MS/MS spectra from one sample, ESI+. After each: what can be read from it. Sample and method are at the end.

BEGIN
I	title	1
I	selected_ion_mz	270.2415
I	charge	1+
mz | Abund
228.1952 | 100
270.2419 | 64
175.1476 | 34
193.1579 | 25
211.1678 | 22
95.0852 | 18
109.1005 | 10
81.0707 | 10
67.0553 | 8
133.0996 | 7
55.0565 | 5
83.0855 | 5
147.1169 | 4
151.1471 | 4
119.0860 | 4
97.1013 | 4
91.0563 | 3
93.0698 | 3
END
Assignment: The ion is C16H32NO2+. tR 3.0 min.
Peaks: 81.0707: C6H9+; 83.0855: C6H11+; 95.0852: C7H11+; 109.1005: C8H13+; 147.1169: C11H15+; 175.1476: C13H19+; 193.1579: C13H21O+; 228.1952: C13H26NO2+; 270.2419: C16H32NO2+ (precursor)

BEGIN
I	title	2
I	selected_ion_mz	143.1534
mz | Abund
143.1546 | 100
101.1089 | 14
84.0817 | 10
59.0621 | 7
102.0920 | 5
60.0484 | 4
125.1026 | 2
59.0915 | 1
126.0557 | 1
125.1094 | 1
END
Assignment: Unassigned. tR 3.2 min.

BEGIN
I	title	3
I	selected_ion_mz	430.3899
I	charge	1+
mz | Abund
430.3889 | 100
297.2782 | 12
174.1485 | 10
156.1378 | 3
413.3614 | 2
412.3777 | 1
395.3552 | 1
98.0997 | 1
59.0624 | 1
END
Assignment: Ion C25H52NO4+, likely [M+H]+ of C25H51NO4; structure open. Class: Fatty Acyls. tR 4.2 min.
Candidates for C25H51NO4 [M+H]+, with the chance of each: CCCCCCCCCCCCCCCC(=O)OC(C)CN(CC(C)O)CC(C)O (in silico) (0.17); none of these (0.83)
Peaks: 156.1378: C9H18NO+; 174.1485: C9H20NO2+; 297.2782: C19H37O2+; 412.3777: C25H50NO3+; 413.3614: C25H49O4+; 430.3889: C25H52NO4+ (precursor)

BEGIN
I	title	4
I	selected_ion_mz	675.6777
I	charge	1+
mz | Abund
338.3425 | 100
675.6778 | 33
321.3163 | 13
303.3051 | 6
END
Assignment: The ion is C44H87N2O2+. Class: Fatty Acyls. tR 4.5 min.
Peaks: 303.3051: C22H39+; 321.3163: C22H41O+; 338.3425: C22H44NO+; 675.6778: C44H87N2O2+ (precursor)

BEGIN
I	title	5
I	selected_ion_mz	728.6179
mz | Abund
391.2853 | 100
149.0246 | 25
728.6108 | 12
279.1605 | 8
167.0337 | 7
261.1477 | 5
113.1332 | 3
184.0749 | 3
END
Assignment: No confident match or formula. tR 4.5 min.

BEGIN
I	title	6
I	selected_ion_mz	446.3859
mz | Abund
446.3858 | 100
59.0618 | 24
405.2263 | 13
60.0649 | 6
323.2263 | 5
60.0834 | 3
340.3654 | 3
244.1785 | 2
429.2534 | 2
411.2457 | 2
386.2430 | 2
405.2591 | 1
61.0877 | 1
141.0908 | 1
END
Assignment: No annotation. tR 3.3 min.

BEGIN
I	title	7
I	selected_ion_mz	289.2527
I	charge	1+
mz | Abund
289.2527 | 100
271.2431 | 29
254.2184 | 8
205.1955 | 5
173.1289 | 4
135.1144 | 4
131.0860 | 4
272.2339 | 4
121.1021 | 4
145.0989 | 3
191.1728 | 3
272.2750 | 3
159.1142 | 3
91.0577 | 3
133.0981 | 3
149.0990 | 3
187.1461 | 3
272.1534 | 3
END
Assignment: The ion is C20H33O+. tR 2.7 min.
Peaks: 121.1021: C9H13+; 131.0860: C10H11+; 205.1955: C15H25+; 271.2431: C20H31+; 289.2527: C20H33O+ (precursor)

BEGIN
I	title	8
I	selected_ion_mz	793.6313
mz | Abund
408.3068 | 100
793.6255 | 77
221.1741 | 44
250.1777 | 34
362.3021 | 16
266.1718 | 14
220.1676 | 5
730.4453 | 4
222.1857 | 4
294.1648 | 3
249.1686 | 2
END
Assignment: Not annotated. tR 3.3 min.

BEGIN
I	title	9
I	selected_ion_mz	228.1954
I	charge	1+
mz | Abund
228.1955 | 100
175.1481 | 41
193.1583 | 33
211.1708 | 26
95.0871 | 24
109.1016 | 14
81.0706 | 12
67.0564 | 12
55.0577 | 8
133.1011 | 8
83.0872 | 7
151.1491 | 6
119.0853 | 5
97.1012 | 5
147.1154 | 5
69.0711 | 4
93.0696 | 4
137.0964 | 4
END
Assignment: The ion is C13H26NO2+. tR 3.0 min.
Peaks: 81.0706: C6H9+; 93.0696: C7H9+; 97.1012: C7H13+; 109.1016: C8H13+; 119.0853: C9H11+; 133.1011: C10H13+; 151.1491: C11H19+; 175.1481: C13H19+; 193.1583: C13H21O+; 228.1955: C13H26NO2+ (precursor)

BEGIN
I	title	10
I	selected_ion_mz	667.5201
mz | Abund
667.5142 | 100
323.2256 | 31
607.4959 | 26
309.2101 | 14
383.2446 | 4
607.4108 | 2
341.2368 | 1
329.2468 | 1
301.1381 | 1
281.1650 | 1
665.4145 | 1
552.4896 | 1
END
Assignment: No confident match or formula. tR 3.3 min.

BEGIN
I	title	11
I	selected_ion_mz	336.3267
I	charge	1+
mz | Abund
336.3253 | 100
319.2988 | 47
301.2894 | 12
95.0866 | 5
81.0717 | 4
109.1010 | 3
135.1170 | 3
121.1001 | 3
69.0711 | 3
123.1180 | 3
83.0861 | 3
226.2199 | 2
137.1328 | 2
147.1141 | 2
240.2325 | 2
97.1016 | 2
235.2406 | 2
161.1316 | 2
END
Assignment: The ion is C22H42NO+. tR 3.9 min.
Peaks: 83.0861: C6H11+; 97.1016: C7H13+; 109.1010: C8H13+; 135.1170: C10H15+; 137.1328: C10H17+; 240.2325: C15H30NO+; 301.2894: C22H37+; 319.2988: C22H39O+; 336.3253: C22H42NO+ (precursor)

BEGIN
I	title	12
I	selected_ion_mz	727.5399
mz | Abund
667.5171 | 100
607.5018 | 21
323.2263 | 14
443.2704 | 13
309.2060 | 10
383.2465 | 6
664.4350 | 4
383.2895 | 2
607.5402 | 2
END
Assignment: Not annotated. tR 3.3 min.

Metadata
Organism or sample type: Homo sapiens
Strain: HuH-7_Lok
Genotype: GCKR knockdown (shRNA)
Dose: 200 µM oleate for 24 h
Treatment: BSA-oleate
Material: HuH-7_Lok liver cell line cells
Medium: delipidated serum DMEM
Study: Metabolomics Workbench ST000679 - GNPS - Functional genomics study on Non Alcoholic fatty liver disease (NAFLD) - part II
Tags: Metabolomics Workbench, ST000679, MS analysis
Accession: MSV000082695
